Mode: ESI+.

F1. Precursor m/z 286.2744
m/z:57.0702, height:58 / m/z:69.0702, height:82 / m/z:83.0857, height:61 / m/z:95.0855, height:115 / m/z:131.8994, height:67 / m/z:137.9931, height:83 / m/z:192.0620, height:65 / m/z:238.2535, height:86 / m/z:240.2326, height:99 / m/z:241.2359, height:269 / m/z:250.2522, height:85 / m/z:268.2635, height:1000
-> Likely formula C17H35NO2 ([M+H]+, ion C17H36NO2+). Confidence 0.92. tR 289 s.
Peak assignments: 268.2635 = C17H34NO+ (H2O lost); 240.2326 = C15H30NO+ (C2H6O lost); 238.2535 = C16H32N+ (CH4O2 lost); 95.0855 = C7H11+; 83.0857 = C6H11+; 69.0702 = C5H9+; 57.0702 = C4H9+

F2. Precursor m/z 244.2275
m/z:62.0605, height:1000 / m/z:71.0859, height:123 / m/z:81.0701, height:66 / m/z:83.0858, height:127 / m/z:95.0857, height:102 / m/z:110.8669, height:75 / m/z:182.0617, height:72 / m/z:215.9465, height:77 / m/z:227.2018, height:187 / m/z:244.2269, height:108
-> Level 3: NAE 12:0 | C14H29NO2 | [M+H]+. tR 290 s.
Peak assignments: 244.2269 = C14H30NO2+ (precursor); 227.2018 = C14H27O2+ (NH3 lost); 95.0857 = C7H11+; 83.0858 = C6H11+; 81.0701 = C6H9+; 71.0859 = C5H11+; 62.0605 = C2H8NO+

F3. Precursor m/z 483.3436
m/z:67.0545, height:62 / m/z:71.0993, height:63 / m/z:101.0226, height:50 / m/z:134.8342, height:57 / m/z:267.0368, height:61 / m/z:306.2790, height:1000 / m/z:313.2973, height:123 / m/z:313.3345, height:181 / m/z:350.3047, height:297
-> Unassigned. tR 292 s.

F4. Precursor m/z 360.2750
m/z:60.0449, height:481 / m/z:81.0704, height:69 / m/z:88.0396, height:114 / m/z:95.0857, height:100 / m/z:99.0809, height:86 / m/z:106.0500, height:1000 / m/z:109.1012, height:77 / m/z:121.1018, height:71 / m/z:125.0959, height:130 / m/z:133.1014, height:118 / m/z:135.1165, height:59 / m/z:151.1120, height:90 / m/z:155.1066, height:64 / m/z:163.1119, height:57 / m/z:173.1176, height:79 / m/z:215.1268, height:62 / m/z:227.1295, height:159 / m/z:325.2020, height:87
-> Composition C19H38NO5+; not identified further. Confidence 1.00. tR 294 s.
Peak assignments: 173.1176 = C9H17O3+; 163.1119 = C11H15O+; 155.1066 = C9H15O2+; 151.1120 = C10H15O+; 135.1165 = C10H15+; 133.1014 = C10H13+; 125.0959 = C8H13O+; 121.1018 = C9H13+; 109.1012 = C8H13+; 106.0500 = C3H8NO3+; 99.0809 = C6H11O+; 95.0857 = C7H11+; 88.0396 = C3H6NO2+; 81.0704 = C6H9+; 60.0449 = C2H6NO+

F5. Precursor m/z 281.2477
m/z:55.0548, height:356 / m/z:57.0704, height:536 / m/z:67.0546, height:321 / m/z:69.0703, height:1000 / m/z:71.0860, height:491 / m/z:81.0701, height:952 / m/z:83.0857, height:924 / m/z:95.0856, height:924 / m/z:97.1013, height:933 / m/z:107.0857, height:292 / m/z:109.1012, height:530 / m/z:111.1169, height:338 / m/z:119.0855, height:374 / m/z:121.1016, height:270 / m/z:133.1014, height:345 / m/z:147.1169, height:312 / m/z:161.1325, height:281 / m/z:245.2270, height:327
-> Composition C18H33O2+; not identified further. Confidence 1.00. tR 296 s.
Peak assignments: 245.2270 = C18H29+ (2 H2O lost); 147.1169 = C11H15+; 133.1014 = C10H13+; 121.1016 = C9H13+; 119.0855 = C9H11+; 111.1169 = C8H15+; 109.1012 = C8H13+; 107.0857 = C8H11+; 97.1013 = C7H13+; 95.0856 = C7H11+; 83.0857 = C6H11+; 81.0701 = C6H9+; 71.0860 = C5H11+; 69.0703 = C5H9+; 67.0546 = C5H7+; 57.0704 = C4H9+; 55.0548 = C4H7+

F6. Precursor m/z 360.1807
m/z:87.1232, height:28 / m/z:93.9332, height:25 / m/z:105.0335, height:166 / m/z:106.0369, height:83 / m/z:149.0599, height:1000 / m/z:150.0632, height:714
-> Unknown. tR 297 s.

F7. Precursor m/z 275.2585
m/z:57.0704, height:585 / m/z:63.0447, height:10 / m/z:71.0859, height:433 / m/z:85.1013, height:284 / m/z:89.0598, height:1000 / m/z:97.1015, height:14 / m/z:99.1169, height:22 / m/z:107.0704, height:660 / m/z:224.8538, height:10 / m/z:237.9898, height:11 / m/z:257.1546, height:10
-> Composition C16H35O3+; not identified further. Class: Organooxygen compounds. Confidence 1.00. tR 302 s.
Peak assignments: 107.0704 = C4H11O3+; 85.1013 = C6H13+; 71.0859 = C5H11+; 57.0704 = C4H9+

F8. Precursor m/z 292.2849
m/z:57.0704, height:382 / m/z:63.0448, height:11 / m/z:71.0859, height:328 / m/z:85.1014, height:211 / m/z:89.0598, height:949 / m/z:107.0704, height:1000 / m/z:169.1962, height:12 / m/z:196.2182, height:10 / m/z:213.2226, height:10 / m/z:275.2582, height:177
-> Composition C16H38NO3+; not identified further. Confidence 0.99. tR 302 s.
Candidates for C16H34O3 [M+NH4]+, with the chance of each: 2-(2-dodecoxyethoxy)ethanol, CCCCCCCCCCCCOCCOCCO, p=0.46; 2-[2-(10-methylundecoxy)ethoxy]ethanol, CC(C)CCCCCCCCCOCCOCCO, p=0.04; 2-[2-(9-methylundecoxy)ethoxy]ethanol, CCC(C)CCCCCCCCOCCOCCO, p=0.03; none of these, p=0.47
Peak assignments: 275.2582 = C16H35O3+ (NH3 lost); 107.0704 = C4H11O3+; 85.1014 = C6H13+; 71.0859 = C5H11+; 57.0704 = C4H9+

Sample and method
Source: Homo sapiens
Mass spectrometer: Q Exactive
Study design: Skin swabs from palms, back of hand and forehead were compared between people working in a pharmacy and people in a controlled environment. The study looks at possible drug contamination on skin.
This injection: material: skin swab
Title: Pharm vs Control Skin study
Repository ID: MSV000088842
